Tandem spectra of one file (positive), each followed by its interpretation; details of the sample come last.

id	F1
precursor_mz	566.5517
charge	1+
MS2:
252.270 = 10% C17H34N+, 264.270 = 100% C18H34N+, 265.273 = 18%, 282.282 = 19% C18H36NO+, 283.286 = 3%, 292.300 = 3%,
530.528 = 3%, 548.541 = 60% C36H70NO2+ (loss of H2O), 549.543 = 21%, 550.545 = 6%
Interpretation: Cer 18:1;O2/18:0, C36H71NO3, [M+H]+; ceramide by its class-specific fragments. Double-bond positions are not determined. RT 11.7 min.

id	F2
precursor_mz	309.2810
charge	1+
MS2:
81.070 = 33% C6H9+, 83.089 = 20%, 93.070 = 22% C7H9+, 97.099 = 31%, 123.121 = 18%, 147.118 = 23% C11H15+,
189.168 = 18%, 245.228 = 62% C18H29+ (loss of C2H8O2), 263.238 = 100% C18H31O+ (loss of C2H6O), 309.279 = 39% C20H37O2+ (precursor)
Interpretation: Likely formula C20H36O2 ([M+H]+, ion C20H37O2+). Estimated probability 0.91. RT 11.7 min.

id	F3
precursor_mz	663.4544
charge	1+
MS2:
299.259 = 34%, 383.142 = 20% C22H24O4P+, 439.207 = 36% C26H32O4P+, 495.267 = 71% C30H40O4P+, 496.271 = 15%, 523.474 = 27%,
551.330 = 54% C34H48O4P+, 552.333 = 21%, 607.392 = 34% C38H56O4P+ (loss of C4H8), 663.455 = 100% C42H64O4P+ (precursor)
Interpretation: Formula C42H63O4P, ion [M+H]+. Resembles Tris(2,4-di-tert-butylphenyl)phosphate (CC(C)(C)c1ccc(OP(=O)(Oc2ccc(C(C)(C)C)cc2C(C)(C)C)Oc2ccc(C(C)(C)C)cc2C(C)(C)C)c(C(C)(C)C)c1) but not peak for peak; possibly an isomer. RT 11.7 min.

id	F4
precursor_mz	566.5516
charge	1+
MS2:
252.271 = 10% C17H34N+, 264.271 = 100% C18H34N+, 265.274 = 20%, 282.281 = 15% C18H36NO+, 283.285 = 3%, 530.534 = 6% C36H68NO+ (loss of 2 H2O),
548.542 = 62% C36H70NO2+ (loss of H2O), 549.546 = 19%, 550.544 = 4%, 564.536 = 3%
Interpretation: ceramide; Cer 18:1;O2/18:0; C36H71NO3; [M+H]+. RT 11.7 min.

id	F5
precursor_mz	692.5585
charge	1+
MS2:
184.075 = 100%, 185.075 = 5%, 549.486 = 6%, 550.493 = 5% C31H69NO4P+, 551.500 = 11%, 552.508 = 9%,
689.534 = 6%, 690.497 = 5%, 690.567 = 5%, 692.561 = 32% C38H79NO7P+ (precursor)
Interpretation: [M+H]+ of PC O-30:0, C38H78NO7P (rule-based lipid annotation). Only the total of carbons and double bonds is known. RT 11.7 min.

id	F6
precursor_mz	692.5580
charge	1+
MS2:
184.074 = 100% C5H15NO4P+, 185.079 = 5%, 548.514 = 3%, 549.487 = 7% C35H65O4+, 550.503 = 4%, 551.500 = 13%,
552.512 = 7%, 689.550 = 6%, 690.546 = 9%, 692.562 = 36% C38H79NO7P+ (precursor)
Interpretation: Level 3: PC O-30:0 | C38H78NO7P | [M+H]+. Only the total of carbons and double bonds is known. RT 11.7 min.

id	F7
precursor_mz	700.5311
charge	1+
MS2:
184.075 = 100%, 311.266 = 14%, 313.275 = 34% C19H37O3+, 337.277 = 32%, 364.267 = 13%, 559.517 = 23%,
561.486 = 11%, 561.534 = 14%, 563.500 = 28%, 700.526 = 49% C39H75NO7P+ (precursor)
Interpretation: Precursor ion composition C39H75NO7P+; no structure assigned. RT 11.7 min.

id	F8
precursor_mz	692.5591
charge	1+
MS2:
184.075 = 100%, 185.076 = 3%, 549.488 = 7% C35H65O4+, 551.508 = 7% C35H67O4+, 552.499 = 2%, 552.541 = 2%,
689.556 = 8%, 690.515 = 6%, 690.563 = 7%, 692.558 = 16% C38H79NO7P+ (precursor)
Interpretation: Level 3: PC O-30:0 | C38H78NO7P | [M+H]+. Only the total of carbons and double bonds is known. RT 11.7 min.

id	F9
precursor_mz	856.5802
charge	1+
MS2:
146.983 = 19% C2H5NaO4P+, 184.074 = 63%, 185.077 = 5%, 651.535 = 5%, 673.518 = 21%, 674.522 = 20%,
797.505 = 23% C45H75NaO8P+ (loss of C3H9N), 798.512 = 13% C44H74NNaO8P+ (loss of C4H10), 799.513 = 4%, 856.582 = 100% C48H84NNaO8P+ (precursor)
Interpretation: The ion is C48H84NNaO8P+. Likely class: Glycerophospholipids. Estimated probability 0.97. RT 11.8 min.

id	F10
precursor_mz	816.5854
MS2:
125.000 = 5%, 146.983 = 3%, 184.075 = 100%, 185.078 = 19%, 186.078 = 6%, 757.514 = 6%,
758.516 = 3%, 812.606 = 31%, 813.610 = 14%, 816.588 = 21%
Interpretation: No annotation. RT 11.8 min.

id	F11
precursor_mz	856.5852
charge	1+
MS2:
86.095 = 7% C5H12N+, 146.983 = 32%, 184.075 = 62%, 185.076 = 8%, 651.539 = 11%, 673.517 = 32%,
674.526 = 12%, 797.514 = 39% C45H75NaO8P+ (loss of C3H9N), 798.513 = 19% C44H74NNaO8P+ (loss of C4H10), 856.581 = 100% C48H84NNaO8P+ (precursor)
Interpretation: The ion is C48H84NNaO8P+. Likely class: Glycerophospholipids. Estimated probability 0.97. RT 11.9 min.

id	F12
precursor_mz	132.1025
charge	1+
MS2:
86.096 = 82% C5H12N+ (loss of CH2O2), 98.007 = 6%, 107.012 = 6%, 120.025 = 6%, 121.025 = 7%, 132.102 = 100% C6H14NO2+ (precursor)
Interpretation: Likely formula C6H13NO2 ([M+H]+, ion C6H14NO2+). Estimated probability 0.97. RT 11.9 min.
Possible structures for C6H13NO2 [M+H]+ (probability): Isoleucine, CCC(C)C(N)C(=O)O (27%) | Leucine, CC(C)CC(N)C(=O)O (5%) | none of these (68%)

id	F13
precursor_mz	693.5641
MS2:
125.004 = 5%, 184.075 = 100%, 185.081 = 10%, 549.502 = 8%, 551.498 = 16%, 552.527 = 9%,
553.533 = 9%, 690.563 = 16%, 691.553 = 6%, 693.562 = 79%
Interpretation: Not annotated. RT 11.9 min.

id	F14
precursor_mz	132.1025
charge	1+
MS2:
86.096 = 65% C5H12N+ (loss of CH2O2), 102.955 = 4%, 111.012 = 7%, 115.087 = 6%, 119.958 = 7%, 121.027 = 5%,
122.027 = 9%, 132.103 = 100% C6H14NO2+ (precursor)
Interpretation: Likely formula C6H13NO2 ([M+H]+, ion C6H14NO2+). Estimated probability 0.99. RT 11.9 min.
Possible structures for C6H13NO2 [M+H]+ (probability): Isoleucine, CCC(C)C(N)C(=O)O (18%) | Leucine, CC(C)CC(N)C(=O)O (6%) | none of these (76%)

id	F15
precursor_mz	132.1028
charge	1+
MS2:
86.096 = 100% C5H12N+ (loss of CH2O2), 87.095 = 7%, 88.004 = 8%, 112.020 = 6%, 115.950 = 5%, 132.102 = 66% C6H14NO2+ (precursor)
Interpretation: Likely formula C6H13NO2 ([M+H]+, ion C6H14NO2+). Likely class: Carboxylic acids and derivatives. Estimated probability 0.91. RT 11.9 min.
Possible structures for C6H13NO2 [M+H]+ (probability): Leucine, CC(C)CC(N)C(=O)O (34%) | Isoleucine, CCC(C)C(N)C(=O)O (4%) | none of these (62%)

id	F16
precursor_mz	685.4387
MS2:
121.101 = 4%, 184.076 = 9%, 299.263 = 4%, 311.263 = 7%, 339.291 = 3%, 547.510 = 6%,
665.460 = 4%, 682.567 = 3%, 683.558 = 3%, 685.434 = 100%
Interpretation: No annotation. RT 12.1 min.

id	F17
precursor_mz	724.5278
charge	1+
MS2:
184.075 = 36%, 279.271 = 18% C19H35O+, 361.276 = 100% C23H37O3+, 362.282 = 22%, 364.263 = 33%, 583.509 = 36% C39H67O3+,
585.520 = 13%, 685.436 = 43%, 686.444 = 13%, 724.529 = 84% C41H75NO7P+ (precursor)
Interpretation: The ion is C41H75NO7P+. Estimated probability 0.99. RT 12.1 min.

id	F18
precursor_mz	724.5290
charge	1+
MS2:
184.075 = 45%, 279.270 = 20% C19H35O+, 361.275 = 100% C23H37O3+, 362.279 = 19%, 364.259 = 36% C18H39NO4P+, 583.510 = 21% C39H67O3+,
584.515 = 18% C35H71NO3P+, 685.439 = 19%, 686.441 = 15%, 724.529 = 69% C41H75NO7P+ (precursor)
Interpretation: The ion is C41H75NO7P+. Likely class: Glycerophospholipids. Estimated probability 1.00. RT 12.2 min.

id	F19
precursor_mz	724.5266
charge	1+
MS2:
184.075 = 28%, 361.275 = 69% C23H37O3+, 362.277 = 25%, 364.262 = 34%, 484.279 = 12% C25H43NO6P+, 583.511 = 34% C39H67O3+,
585.525 = 11% C39H69O3+, 685.433 = 23%, 721.563 = 11%, 724.527 = 100% C41H75NO7P+ (precursor)
Interpretation: The ion is C41H75NO7P+. Estimated probability 0.99. RT 12.2 min.

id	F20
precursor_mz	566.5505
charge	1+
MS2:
252.270 = 13% C17H34N+, 264.270 = 100% C18H34N+, 265.273 = 15%, 282.279 = 21% C18H36NO+, 283.278 = 7%, 300.292 = 12% C18H38NO2+,
310.309 = 9% C20H40NO+, 548.540 = 52% C36H70NO2+ (loss of H2O), 549.543 = 20%, 566.553 = 27% C36H72NO3+ (precursor)
Interpretation: Lipid: Cer 18:1;O2/18:0 (C36H71NO3, [M+H]+). Double-bond positions are not determined. RT 12.2 min.

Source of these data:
Species: Mus musculus
Instrument: maXis
Preparation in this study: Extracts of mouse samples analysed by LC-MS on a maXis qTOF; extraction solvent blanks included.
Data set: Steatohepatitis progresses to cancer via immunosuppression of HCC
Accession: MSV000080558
